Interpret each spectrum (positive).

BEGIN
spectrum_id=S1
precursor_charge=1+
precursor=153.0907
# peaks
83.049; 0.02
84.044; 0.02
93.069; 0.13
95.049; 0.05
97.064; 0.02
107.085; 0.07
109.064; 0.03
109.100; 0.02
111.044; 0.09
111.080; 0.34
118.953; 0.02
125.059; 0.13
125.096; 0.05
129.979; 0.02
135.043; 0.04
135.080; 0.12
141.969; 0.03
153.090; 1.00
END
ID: Composition C9H13O2+; not identified further. (p = 1.00). tR 901 s.
Assigned peaks: 83.049 = C5H7O+ (C4H6O lost) | 93.069 = C7H9+ (C2H4O2 lost) | 95.049 = C6H7O+ (C3H6O lost) | 97.064 = C6H9O+ (C3H4O lost) | 107.085 = C8H11+ (CH2O2 lost) | 109.064 = C7H9O+ (C2H4O lost) | 109.100 = C8H13+ (CO2 lost) | 111.044 = C6H7O2+ (C3H6 lost) | 111.080 = C7H11O+ (C2H2O lost) | 125.059 = C7H9O2+ (C2H4 lost) | 125.096 = C8H13O+ (CO lost) | 135.080 = C9H11O+ (H2O lost) | 153.090 = precursor

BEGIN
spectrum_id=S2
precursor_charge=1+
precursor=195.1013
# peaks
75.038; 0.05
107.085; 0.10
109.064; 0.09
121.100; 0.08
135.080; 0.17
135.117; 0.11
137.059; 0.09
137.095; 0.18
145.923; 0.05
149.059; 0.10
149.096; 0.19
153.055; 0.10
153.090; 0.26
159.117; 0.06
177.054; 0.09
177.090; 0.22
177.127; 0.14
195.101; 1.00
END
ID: Likely formula C11H14O3 ([M+H]+, ion C11H15O3+). (p = 0.84). tR 958 s.
Assigned peaks: 107.085 = C8H11+ (C3H4O3 lost) | 109.064 = C7H9O+ (C4H6O2 lost) | 121.100 = C9H13+ (C2H2O3 lost) | 135.080 = C9H11O+ (C2H4O2 lost) | 137.059 = C8H9O2+ (C3H6O lost) | 137.095 = C9H13O+ (C2H2O2 lost) | 149.059 = C9H9O2+ (C2H6O lost) | 149.096 = C10H13O+ (CH2O2 lost) | 153.055 = C8H9O3+ (C3H6 lost) | 153.090 = C9H13O2+ (C2H2O lost) | 177.090 = C11H13O2+ (H2O lost) | 195.101 = precursor

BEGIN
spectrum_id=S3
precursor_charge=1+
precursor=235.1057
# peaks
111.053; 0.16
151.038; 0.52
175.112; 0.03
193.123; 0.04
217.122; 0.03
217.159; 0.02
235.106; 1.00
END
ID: No annotation. tR 915 s.

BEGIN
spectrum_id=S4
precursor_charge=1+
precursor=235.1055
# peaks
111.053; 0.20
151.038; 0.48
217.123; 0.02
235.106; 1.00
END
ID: Unassigned. tR 900 s.

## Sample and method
MS platform: LTQ Orbitrap Elite
Run type: standard
Material: sea spray aerosol on filter
Project: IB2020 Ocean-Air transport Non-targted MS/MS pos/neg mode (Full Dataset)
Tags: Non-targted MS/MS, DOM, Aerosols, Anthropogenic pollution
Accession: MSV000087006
